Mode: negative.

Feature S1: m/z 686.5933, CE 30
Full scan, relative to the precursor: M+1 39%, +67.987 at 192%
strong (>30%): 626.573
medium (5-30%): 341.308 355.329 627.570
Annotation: Composition C40H80NO7-; not identified further. Class: Sphingolipids. Confidence 1.00. Retention 962 s.
Peak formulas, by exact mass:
- 341.308 C24H39N-•
- 626.573 C38H76NO5- (C2H4O2 lost)

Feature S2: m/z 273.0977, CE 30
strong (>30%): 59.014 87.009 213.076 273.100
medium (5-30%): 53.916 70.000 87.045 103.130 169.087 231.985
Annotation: Composition C12H17O7-; not identified further. Confidence 0.99. Retention 963 s.
Peak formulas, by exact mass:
- 59.014 C2H3O2-
- 87.009 C3H3O3-
- 87.045 C4H7O2-
- 169.087 C9H13O3-
- 213.076 C10H13O5- (C2H4O2 lost)
- 273.100 C12H17O7- precursor

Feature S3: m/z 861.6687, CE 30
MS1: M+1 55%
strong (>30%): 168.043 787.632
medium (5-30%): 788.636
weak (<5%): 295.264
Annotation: [M+CH3COO]- of SM 40:1;O3, C45H91N2O7P. Confidence 0.96. Retention 963 s.
Peak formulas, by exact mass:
- 168.043 C4H11NO4P-
- 295.264 C19H35O2-
- 787.632 C44H88N2O7P- (C3H6O2 lost)

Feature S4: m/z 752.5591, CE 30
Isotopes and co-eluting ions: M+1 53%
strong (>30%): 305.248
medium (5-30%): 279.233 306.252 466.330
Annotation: C43H79NO7P-; most likely C43H80NO7P as [M-H]-. No structure assigned. Confidence 0.99. Retention 963 s.
Peak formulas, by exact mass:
- 279.233 C18H31O2-
- 305.248 C20H33O2-
- 466.330 C23H49NO6P-

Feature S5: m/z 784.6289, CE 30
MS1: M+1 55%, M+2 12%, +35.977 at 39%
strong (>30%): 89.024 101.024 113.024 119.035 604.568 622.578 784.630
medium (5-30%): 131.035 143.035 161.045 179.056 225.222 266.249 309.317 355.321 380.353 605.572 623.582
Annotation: [M-H]- of HexCer 39:1;O3, C45H87NO9. Confidence 0.92. Retention 963 s.
Peak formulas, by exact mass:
- 89.024 C3H5O3-
- 101.024 C4H5O3-
- 113.024 C5H5O3-
- 119.035 C4H7O4-
- 131.035 C5H7O4-
- 143.035 C6H7O4-
- 161.045 C6H9O5-
- 179.056 C6H11O6-
- 225.222 C15H29O-
- 266.249 C17H32NO-
- 309.317 C21H41O-
- 355.321 C22H43O3-
- 380.353 C24H46NO2-
- 604.568 C39H74NO3-
- 622.578 C39H76NO4-
- 784.630 C45H86NO9- precursor

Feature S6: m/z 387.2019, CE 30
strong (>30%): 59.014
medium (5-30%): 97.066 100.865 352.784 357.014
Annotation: Composition C19H31O8-; not identified further. Confidence 0.93. Retention 963 s.
Peak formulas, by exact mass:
- 59.014 C2H3O2-
- 97.066 C6H9O-

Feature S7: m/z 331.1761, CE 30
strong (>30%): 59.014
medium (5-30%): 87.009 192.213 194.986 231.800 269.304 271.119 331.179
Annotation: Composition C16H27O7-; not identified further. Confidence 0.98. Retention 963 s.
Peak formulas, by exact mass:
- 59.014 C2H3O2-
- 87.009 C3H3O3-
- 271.119 C13H19O6- (C3H8O lost)
- 331.179 C16H27O7- precursor

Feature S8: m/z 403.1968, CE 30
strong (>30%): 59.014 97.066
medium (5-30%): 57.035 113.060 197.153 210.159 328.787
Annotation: Composition C19H31O9-; not identified further. Confidence 0.99. Retention 963 s.
Peak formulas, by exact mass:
- 57.035 C3H5O-
- 59.014 C2H3O2-
- 97.066 C6H9O-
- 113.060 C6H9O2-

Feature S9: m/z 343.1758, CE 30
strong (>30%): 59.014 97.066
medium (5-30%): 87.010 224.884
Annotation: Composition C17H27O7-; not identified further. Confidence 0.96. Retention 963 s.
Peak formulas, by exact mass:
- 59.014 C2H3O2-
- 87.010 C3H3O3-
- 97.066 C6H9O-

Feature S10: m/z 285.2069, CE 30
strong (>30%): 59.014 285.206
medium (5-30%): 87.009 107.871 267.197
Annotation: Composition C16H29O4-; not identified further. Confidence 1.00. Retention 963 s.
Peak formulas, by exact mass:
- 59.014 C2H3O2-
- 87.009 C3H3O3-
- 267.197 C16H27O3- (H2O lost)
- 285.206 C16H29O4- precursor

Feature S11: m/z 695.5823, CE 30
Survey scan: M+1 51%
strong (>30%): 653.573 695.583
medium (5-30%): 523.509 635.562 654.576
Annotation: Composition C42H79O7-; not identified further. Confidence 0.99. Retention 964 s.
Peak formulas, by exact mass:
- 523.509 C34H67O3-
- 635.562 C40H75O5- (C2H4O2 lost)
- 653.573 C40H77O6- (C2H2O lost)
- 695.583 C42H79O7- precursor

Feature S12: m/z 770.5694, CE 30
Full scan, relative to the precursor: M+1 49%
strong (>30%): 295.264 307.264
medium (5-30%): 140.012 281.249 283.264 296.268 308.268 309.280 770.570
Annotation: [M-H]- of PE 19:1_19:1, C43H82NO8P (rule-based lipid annotation). Retention 964 s.
Peak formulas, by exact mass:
- 140.012 C2H7NO4P-
- 281.249 C18H33O2-
- 283.264 C18H35O2-
- 295.264 C19H35O2-
- 307.264 C20H35O2-
- 309.280 C20H37O2-
- 770.570 C43H81NO8P- precursor

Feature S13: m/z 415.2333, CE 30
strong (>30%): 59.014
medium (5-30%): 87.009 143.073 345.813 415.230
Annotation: Composition C21H35O8-; not identified further. Confidence 0.98. Retention 965 s.
Peak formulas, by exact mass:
- 59.014 C2H3O2-
- 87.009 C3H3O3-
- 415.230 C21H35O8- precursor

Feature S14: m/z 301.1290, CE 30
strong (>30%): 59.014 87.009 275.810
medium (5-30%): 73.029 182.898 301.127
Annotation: Composition C14H21O7-; not identified further. Confidence 0.90. Retention 965 s.
Peak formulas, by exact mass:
- 59.014 C2H3O2-
- 73.029 C3H5O2-
- 87.009 C3H3O3-
- 301.127 C14H21O7- precursor

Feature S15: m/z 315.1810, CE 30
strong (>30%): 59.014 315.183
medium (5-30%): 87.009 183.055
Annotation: Composition C16H27O6-; not identified further. Confidence 0.90. Retention 965 s.
Peak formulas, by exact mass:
- 59.014 C2H3O2-
- 87.009 C3H3O3-
- 315.183 C16H27O6- precursor

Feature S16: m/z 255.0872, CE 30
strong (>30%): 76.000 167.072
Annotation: Composition C12H15O6-; not identified further. This ion alone may not settle the call. Confidence 0.96. Retention 965 s.
Peak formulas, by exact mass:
- 167.072 C9H11O3- (C3H4O3 lost)

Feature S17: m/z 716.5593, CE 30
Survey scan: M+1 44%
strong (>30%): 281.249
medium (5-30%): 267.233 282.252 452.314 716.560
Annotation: C40H79NO7P-; most likely C40H80NO7P as [M-H]-. No structure assigned. Class: Glycerophospholipids. Confidence 0.99. Retention 966 s.
Peak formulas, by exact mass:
- 267.233 C17H31O2-
- 281.249 C18H33O2-
- 452.314 C22H47NO6P-
- 716.560 C40H79NO7P- precursor

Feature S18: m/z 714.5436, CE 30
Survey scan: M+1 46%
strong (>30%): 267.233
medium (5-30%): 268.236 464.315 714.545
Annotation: Composition C40H77NO7P-; not identified further. Confidence 0.99. Retention 966 s.
Peak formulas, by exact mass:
- 267.233 C17H31O2-
- 464.315 C23H47NO6P-
- 714.545 C40H77NO7P- precursor

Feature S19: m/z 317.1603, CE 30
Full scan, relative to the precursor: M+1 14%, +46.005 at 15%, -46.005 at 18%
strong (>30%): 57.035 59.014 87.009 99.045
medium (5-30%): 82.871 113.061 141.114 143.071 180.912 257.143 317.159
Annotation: Composition C15H25O7-; not identified further. Confidence 0.92. Retention 966 s.
Peak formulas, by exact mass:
- 57.035 C3H5O-
- 59.014 C2H3O2-
- 87.009 C3H3O3-
- 99.045 C5H7O2-
- 113.061 C6H9O2-
- 143.071 C7H11O3-
- 317.159 C15H25O7- precursor

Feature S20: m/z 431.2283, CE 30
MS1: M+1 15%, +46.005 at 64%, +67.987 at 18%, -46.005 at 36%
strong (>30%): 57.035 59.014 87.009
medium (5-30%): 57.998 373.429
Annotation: Composition C21H35O9-; not identified further. Confidence 0.94. Retention 966 s.
Peak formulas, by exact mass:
- 57.035 C3H5O-
- 59.014 C2H3O2-
- 87.009 C3H3O3-

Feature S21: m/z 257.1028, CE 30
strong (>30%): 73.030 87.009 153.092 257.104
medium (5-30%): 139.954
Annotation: Composition C12H17O6-; not identified further. Confidence 0.99. Retention 966 s.
Peak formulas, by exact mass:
- 73.030 C3H5O2-
- 87.009 C3H3O3-
- 153.092 C9H13O2-
- 257.104 C12H17O6- precursor

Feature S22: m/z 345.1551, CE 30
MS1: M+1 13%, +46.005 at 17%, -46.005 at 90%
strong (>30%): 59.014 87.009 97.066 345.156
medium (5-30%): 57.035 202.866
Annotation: Composition C16H25O8-; not identified further. Confidence 0.98. Retention 966 s.
Peak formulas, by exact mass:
- 57.035 C3H5O-
- 59.014 C2H3O2-
- 87.009 C3H3O3-
- 97.066 C6H9O-
- 345.156 C16H25O8- precursor

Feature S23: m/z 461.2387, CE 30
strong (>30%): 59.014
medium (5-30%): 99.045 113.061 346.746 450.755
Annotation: Composition C22H37O10-; not identified further. Confidence 0.98. Retention 966 s.
Peak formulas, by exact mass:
- 59.014 C2H3O2-
- 99.045 C5H7O2-
- 113.061 C6H9O2-

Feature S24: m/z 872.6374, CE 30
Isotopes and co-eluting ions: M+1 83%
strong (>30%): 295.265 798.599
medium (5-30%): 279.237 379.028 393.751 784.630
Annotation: [M+CH3COO]- of PC 19:1_19:1, C46H88NO8P (rule-based lipid annotation). Double-bond positions are not determined. Retention 966 s.
Peak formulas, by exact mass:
- 295.265 C19H35O2-

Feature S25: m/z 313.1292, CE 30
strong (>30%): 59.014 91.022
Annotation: Composition C15H21O7-; not identified further. This ion alone may not settle the call. Confidence 0.93. Retention 967 s.
Peak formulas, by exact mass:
- 59.014 C2H3O2-

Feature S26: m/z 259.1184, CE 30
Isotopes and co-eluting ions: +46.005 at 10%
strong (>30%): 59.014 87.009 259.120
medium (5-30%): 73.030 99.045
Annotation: Composition C12H19O6-; not identified further. Confidence 0.99. Retention 967 s.
Peak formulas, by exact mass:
- 59.014 C2H3O2-
- 73.030 C3H5O2-
- 87.009 C3H3O3-
- 99.045 C5H7O2-
- 259.120 C12H19O6- precursor

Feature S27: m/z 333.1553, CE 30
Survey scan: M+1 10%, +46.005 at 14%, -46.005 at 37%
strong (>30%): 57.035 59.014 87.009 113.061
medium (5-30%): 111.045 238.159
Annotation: Composition C15H25O8-; not identified further. Confidence 0.98. Retention 967 s.
Peak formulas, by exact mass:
- 57.035 C3H5O-
- 59.014 C2H3O2-
- 87.009 C3H3O3-
- 111.045 C6H7O2-
- 113.061 C6H9O2-

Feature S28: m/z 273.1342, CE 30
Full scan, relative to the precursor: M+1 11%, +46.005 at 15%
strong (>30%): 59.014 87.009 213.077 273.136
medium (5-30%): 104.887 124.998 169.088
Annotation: Composition C13H21O6-; not identified further. Confidence 1.00. Retention 967 s.
Peak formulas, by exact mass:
- 59.014 C2H3O2-
- 87.009 C3H3O3-
- 213.077 C10H13O5- (C3H8O lost)
- 273.136 C13H21O6- precursor

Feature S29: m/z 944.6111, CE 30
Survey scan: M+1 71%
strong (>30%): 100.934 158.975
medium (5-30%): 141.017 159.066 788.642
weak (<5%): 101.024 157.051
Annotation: Unassigned. Retention 967 s.

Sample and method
Acquired on: Thermo Orbitrap ID-X Tribrid
Study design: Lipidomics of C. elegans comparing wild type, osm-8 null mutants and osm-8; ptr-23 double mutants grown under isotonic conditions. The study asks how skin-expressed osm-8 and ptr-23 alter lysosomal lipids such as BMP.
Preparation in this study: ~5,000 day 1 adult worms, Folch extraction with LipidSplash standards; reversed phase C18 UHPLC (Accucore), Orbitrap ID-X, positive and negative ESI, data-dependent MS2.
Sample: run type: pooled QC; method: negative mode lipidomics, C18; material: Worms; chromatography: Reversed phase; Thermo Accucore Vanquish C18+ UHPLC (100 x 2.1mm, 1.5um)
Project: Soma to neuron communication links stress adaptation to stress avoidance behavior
